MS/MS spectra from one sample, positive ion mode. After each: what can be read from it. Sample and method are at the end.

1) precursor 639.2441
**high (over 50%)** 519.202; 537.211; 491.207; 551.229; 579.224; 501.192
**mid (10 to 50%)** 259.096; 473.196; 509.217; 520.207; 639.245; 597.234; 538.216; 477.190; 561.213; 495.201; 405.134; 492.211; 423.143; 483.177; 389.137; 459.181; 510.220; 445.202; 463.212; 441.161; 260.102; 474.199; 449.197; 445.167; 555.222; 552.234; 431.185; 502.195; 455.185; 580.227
Level 3: C34H38O12 | [M+H]+ | CC(=O)OC1(C)C(=O)C2=COC3(C=C2C(=C2C(=O)C(C)(OC(C)=O)C(=O)C4=COC5(CCCC(C)O5)CC42)C1=O)CCCC(C)O3 or isomer. RT 5.0 min.
Peak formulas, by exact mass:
- 639.245 precursor
- 597.234 C32H37O11+ loss of C2H2O
- 579.224 C32H35O10+ loss of C2H4O2
- 561.213 C32H33O9+ loss of C2H6O3
- 555.222 C30H35O10+ loss of C4H4O2
- 551.229 C31H35O9+ loss of C3H4O3
- 537.211 C30H33O9+ loss of C4H6O3
- 519.202 C30H31O8+ loss of C4H8O4
- 509.217 C29H33O8+ loss of C5H6O4
- 495.201 C28H31O8+ loss of C6H8O4
- 477.190 C28H29O7+ loss of C6H10O5
- 463.212 C28H31O6+ loss of C6H8O6
- 455.185 C29H27O5+ loss of C5H12O7
- 423.143 C24H23O7+
- 405.134 C24H21O6+
- 259.096 C15H15O4+

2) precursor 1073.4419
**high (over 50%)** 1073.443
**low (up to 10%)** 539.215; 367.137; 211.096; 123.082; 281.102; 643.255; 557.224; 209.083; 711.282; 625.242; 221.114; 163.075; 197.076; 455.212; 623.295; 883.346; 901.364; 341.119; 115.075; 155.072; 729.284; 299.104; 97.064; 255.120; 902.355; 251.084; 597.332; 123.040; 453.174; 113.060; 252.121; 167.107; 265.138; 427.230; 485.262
Unassigned. RT 5.0 min.

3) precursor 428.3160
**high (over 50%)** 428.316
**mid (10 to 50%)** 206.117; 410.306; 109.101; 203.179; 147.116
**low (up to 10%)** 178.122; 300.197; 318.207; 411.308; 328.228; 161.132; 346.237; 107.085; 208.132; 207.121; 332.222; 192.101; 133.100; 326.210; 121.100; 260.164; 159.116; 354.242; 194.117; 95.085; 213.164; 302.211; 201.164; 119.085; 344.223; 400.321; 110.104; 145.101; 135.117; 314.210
Composition C27H42NO3+; not identified further. RT 5.1 min.
Peak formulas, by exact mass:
- 428.316 precursor
- 410.306 C27H40NO2+ loss of H2O
- 400.321 C26H42NO2+ loss of CO
- 354.242 C23H32NO2+ loss of C4H10O
- 346.237 C21H32NO3+ loss of C6H10
- 344.223 C21H30NO3+ loss of C6H12
- 332.222 C20H30NO3+ loss of C7H12
- 328.228 C21H30NO2+ loss of C6H12O
- 326.210 C21H28NO2+ loss of C6H14O
- 318.207 C19H28NO3+ loss of C8H14
- 314.210 C20H28NO2+ loss of C7H14O
- 302.211 C19H28NO2+ loss of C8H14O
- 260.164 C16H22NO2+ loss of C11H20O
- 213.164 C16H21+
- 208.132 C12H18NO2+
- 206.117 C12H16NO2+
- 203.179 C15H23+
- 201.164 C15H21+
- 194.117 C11H16NO2+
- 192.101 C11H14NO2+
- 178.122 C11H16NO+
- 161.132 C12H17+
- 159.116 C12H15+
- 147.116 C11H15+
- 145.101 C11H13+
- 135.117 C10H15+
- 133.100 C10H13+
- 121.100 C9H13+
- 119.085 C9H11+
- 109.101 C8H13+
- 107.085 C8H11+
- 95.085 C7H11+

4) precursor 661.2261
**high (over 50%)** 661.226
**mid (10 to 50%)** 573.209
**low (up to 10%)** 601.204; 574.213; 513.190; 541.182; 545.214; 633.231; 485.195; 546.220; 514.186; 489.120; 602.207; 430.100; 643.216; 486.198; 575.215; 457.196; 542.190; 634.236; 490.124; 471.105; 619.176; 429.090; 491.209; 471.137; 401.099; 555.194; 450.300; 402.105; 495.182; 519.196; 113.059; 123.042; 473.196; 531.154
[M+Na]+ of C34H38O12; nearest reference CC(=O)OC1(C)C(=O)C2=COC3(C=C2C(=C2C(=O)C(C)(OC(C)=O)C(=O)C4=COC5(CCCC(C)O5)CC42)C1=O)CCCC(C)O3, or a close isomer. RT 5.1 min.
Peak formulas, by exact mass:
- 661.226 precursor
- 643.216 C34H36NaO11+ loss of H2O
- 633.231 C33H38NaO11+ loss of CO
- 619.176 C31H32NaO12+ loss of C3H6
- 555.194 C31H32NaO8+ loss of C3H6O4
- 471.105 C25H20NaO8+ loss of C9H18O4
- 429.090 C23H18NaO7+

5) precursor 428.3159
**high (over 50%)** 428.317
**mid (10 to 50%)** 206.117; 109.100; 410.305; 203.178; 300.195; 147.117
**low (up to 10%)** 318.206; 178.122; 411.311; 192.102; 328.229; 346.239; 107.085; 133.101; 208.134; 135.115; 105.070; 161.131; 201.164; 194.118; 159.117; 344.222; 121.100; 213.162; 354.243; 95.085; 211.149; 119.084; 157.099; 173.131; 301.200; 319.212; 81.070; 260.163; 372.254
Composition C27H42NO3+; not identified further. Class: Prenol lipids. RT 5.1 min.
Peak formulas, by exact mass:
- 428.317 precursor
- 410.305 C27H40NO2+ loss of H2O
- 372.254 C23H34NO3+ loss of C4H8
- 354.243 C23H32NO2+ loss of C4H10O
- 346.239 C21H32NO3+ loss of C6H10
- 344.222 C21H30NO3+ loss of C6H12
- 318.206 C19H28NO3+ loss of C8H14
- 300.195 C19H26NO2+ loss of C8H16O
- 260.163 C16H22NO2+ loss of C11H20O
- 213.162 C16H21+
- 211.149 C16H19+
- 208.134 C12H18NO2+
- 206.117 C12H16NO2+
- 203.178 C15H23+
- 201.164 C15H21+
- 194.118 C11H16NO2+
- 192.102 C11H14NO2+
- 178.122 C11H16NO+
- 173.131 C13H17+
- 161.131 C12H17+
- 159.117 C12H15+
- 147.117 C11H15+
- 135.115 C10H15+
- 133.101 C10H13+
- 121.100 C9H13+
- 119.084 C9H11+
- 109.100 C8H13+
- 107.085 C8H11+
- 105.070 C8H9+
- 95.085 C7H11+
- 81.070 C6H9+
Chance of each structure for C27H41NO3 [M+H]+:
- 13% CC(C)=CC=CC(C)C1CCC2(C)CC3C4=C(CCC12)C(=O)N(CCO)C4CC3(C)O
- 87% not listed

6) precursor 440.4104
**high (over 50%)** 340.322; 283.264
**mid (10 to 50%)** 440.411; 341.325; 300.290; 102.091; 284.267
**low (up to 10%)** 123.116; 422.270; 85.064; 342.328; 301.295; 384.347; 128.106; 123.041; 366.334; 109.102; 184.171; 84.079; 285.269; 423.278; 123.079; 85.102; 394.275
Likely formula C27H53NO3 ([M+H]+, ion C27H54NO3+). RT 5.2 min.
Peak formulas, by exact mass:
- 440.411 precursor
- 340.322 C21H42NO2+ loss of C6H12O
- 300.290 C18H38NO2+ loss of C9H16O
- 283.264 C18H35O2+ loss of C9H19NO
- 123.116 C9H15+
- 102.091 C5H12NO+
Chance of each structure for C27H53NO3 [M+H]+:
- 20% CCCCCCCCCCCCCCCC(=O)OCCN1C(C)(C)CC(O)CC1(C)C (in silico)
- 80% not listed

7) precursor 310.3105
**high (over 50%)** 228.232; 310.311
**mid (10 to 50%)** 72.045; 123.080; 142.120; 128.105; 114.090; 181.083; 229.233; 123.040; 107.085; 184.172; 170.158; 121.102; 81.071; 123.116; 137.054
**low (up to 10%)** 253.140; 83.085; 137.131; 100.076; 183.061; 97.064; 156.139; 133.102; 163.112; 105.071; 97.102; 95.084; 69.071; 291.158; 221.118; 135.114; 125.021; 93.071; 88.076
Composition C20H40NO+; not identified further. RT 6.3 min.
Peak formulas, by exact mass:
- 310.311 precursor
- 228.232 C14H30NO+ loss of C6H10
- 137.131 C10H17+ loss of C10H23NO
- 128.105 C7H14NO+ loss of C13H26
- 123.116 C9H15+ loss of C11H25NO
- 121.102 C9H13+ loss of C11H27NO
- 114.090 C6H12NO+ loss of C14H28
- 107.085 C8H11+
- 105.071 C8H9+
- 100.076 C5H10NO+
- 97.064 C6H9O+
- 95.084 C7H11+
- 93.071 C7H9+
- 88.076 C4H10NO+
- 83.085 C6H11+
- 81.071 C6H9+
- 72.045 C3H6NO+
- 69.071 C5H9+

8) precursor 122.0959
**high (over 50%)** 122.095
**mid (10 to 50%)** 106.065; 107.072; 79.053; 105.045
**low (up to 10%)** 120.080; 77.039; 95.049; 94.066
Composition C8H12N+; not identified further. RT 6.4 min.
Peak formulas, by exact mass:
- 122.095 precursor
- 106.065 C7H8N+ loss of CH4
- 94.066 C6H8N+ loss of C2H4
- 79.053 C6H7+ loss of C2H5N
- 77.039 C6H5+ loss of C2H7N

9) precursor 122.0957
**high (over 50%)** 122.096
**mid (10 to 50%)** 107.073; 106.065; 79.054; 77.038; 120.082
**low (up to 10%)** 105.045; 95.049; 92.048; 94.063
Composition C8H12N+; not identified further. RT 6.4 min.
Peak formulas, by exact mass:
- 122.096 precursor
- 106.065 C7H8N+ loss of CH4
- 92.048 C6H6N+ loss of C2H6
- 79.054 C6H7+ loss of C2H5N
- 77.038 C6H5+ loss of C2H7N

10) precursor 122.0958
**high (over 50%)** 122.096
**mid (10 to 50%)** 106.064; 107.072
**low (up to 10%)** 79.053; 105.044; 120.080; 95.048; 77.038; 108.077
Composition C8H12N+; not identified further. RT 6.4 min.
Peak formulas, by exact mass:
- 122.096 precursor
- 106.064 C7H8N+ loss of CH4
- 79.053 C6H7+ loss of C2H5N
- 77.038 C6H5+ loss of C2H7N

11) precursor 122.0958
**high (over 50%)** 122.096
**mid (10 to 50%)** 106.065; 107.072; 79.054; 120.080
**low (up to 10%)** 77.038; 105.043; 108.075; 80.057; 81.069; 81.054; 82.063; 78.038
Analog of 3,5-Dimethylpyridine (Cc1cncc(C)c1); mass difference +14.0157, +CH2. Formula C8H11N, [M+H]+. Likely change: one more CH2 (methylated form or homolog). The link is tentative. RT 7.0 min.
Peak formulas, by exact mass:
- 122.096 precursor
- 106.065 C7H8N+ loss of CH4
- 81.069 C6H9+ loss of C2H3N
- 79.054 C6H7+ loss of C2H5N
- 77.038 C6H5+ loss of C2H7N

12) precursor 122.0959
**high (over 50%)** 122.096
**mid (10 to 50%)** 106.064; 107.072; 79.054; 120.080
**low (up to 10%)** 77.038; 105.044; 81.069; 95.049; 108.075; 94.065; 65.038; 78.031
Composition C8H12N+; not identified further. RT 7.0 min.
Peak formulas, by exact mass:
- 122.096 precursor
- 106.064 C7H8N+ loss of CH4
- 94.065 C6H8N+ loss of C2H4
- 81.069 C6H9+ loss of C2H3N
- 79.054 C6H7+ loss of C2H5N
- 77.038 C6H5+ loss of C2H7N
- 65.038 C5H5+ loss of C3H7N

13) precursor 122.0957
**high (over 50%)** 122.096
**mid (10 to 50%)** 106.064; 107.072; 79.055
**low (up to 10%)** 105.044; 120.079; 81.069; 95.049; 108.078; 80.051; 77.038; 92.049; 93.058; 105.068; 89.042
Composition C8H12N+; not identified further. RT 7.0 min.
Peak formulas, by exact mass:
- 122.096 precursor
- 106.064 C7H8N+ loss of CH4
- 92.049 C6H6N+ loss of C2H6
- 81.069 C6H9+ loss of C2H3N
- 79.055 C6H7+ loss of C2H5N
- 77.038 C6H5+ loss of C2H7N

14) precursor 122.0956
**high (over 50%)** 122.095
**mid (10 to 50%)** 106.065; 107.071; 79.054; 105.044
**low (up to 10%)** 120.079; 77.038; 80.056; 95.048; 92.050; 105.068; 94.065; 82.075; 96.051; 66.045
Composition C8H12N+; not identified further. RT 7.1 min.
Peak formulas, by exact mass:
- 122.095 precursor
- 106.065 C7H8N+ loss of CH4
- 94.065 C6H8N+ loss of C2H4
- 92.050 C6H6N+ loss of C2H6
- 79.054 C6H7+ loss of C2H5N
- 77.038 C6H5+ loss of C2H7N

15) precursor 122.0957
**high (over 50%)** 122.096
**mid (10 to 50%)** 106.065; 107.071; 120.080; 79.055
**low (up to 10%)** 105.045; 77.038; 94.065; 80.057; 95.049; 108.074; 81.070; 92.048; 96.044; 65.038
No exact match. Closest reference: 3,5-Dimethylpyridine, Cc1cncc(C)c1 ([M+H]+ 108.0808), shifted by +14.0157 (+CH2). So [M+H]+ of C8H11N. Most simply one more CH2 (methylated form or homolog), position undetermined. The formula is firmer than the structure. RT 7.1 min.
Peak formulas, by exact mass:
- 122.096 precursor
- 106.065 C7H8N+ loss of CH4
- 94.065 C6H8N+ loss of C2H4
- 92.048 C6H6N+ loss of C2H6
- 81.070 C6H9+ loss of C2H3N
- 79.055 C6H7+ loss of C2H5N
- 77.038 C6H5+ loss of C2H7N
- 65.038 C5H5+ loss of C3H7N

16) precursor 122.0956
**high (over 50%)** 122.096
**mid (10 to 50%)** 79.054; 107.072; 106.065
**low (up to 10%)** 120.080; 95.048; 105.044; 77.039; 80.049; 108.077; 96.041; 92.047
Composition C8H12N+; not identified further. RT 7.6 min.
Peak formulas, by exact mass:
- 122.096 precursor
- 106.065 C7H8N+ loss of CH4
- 80.049 C5H6N+ loss of C3H6
- 79.054 C6H7+ loss of C2H5N
- 77.039 C6H5+ loss of C2H7N

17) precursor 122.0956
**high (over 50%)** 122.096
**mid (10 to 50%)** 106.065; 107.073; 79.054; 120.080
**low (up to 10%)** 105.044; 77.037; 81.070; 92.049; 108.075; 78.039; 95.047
Composition C8H12N+; not identified further. RT 7.6 min.
Peak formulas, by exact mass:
- 122.096 precursor
- 106.065 C7H8N+ loss of CH4
- 92.049 C6H6N+ loss of C2H6
- 81.070 C6H9+ loss of C2H3N
- 79.054 C6H7+ loss of C2H5N
- 77.037 C6H5+ loss of C2H7N

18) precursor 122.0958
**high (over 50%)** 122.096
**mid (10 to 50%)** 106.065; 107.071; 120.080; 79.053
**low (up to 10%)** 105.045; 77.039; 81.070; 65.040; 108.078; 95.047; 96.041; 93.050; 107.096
Composition C8H12N+; not identified further. RT 7.7 min.
Peak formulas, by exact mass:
- 122.096 precursor
- 106.065 C7H8N+ loss of CH4
- 81.070 C6H9+ loss of C2H3N
- 79.053 C6H7+ loss of C2H5N
- 77.039 C6H5+ loss of C2H7N

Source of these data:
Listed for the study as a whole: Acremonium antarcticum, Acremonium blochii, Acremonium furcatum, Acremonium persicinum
Instrument: impact HD
Preparation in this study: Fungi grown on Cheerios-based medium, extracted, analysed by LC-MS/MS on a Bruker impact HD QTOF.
Medium: Cheerios-based medium
Method: LC-MS/MS, Bruker impact HD
Dataset: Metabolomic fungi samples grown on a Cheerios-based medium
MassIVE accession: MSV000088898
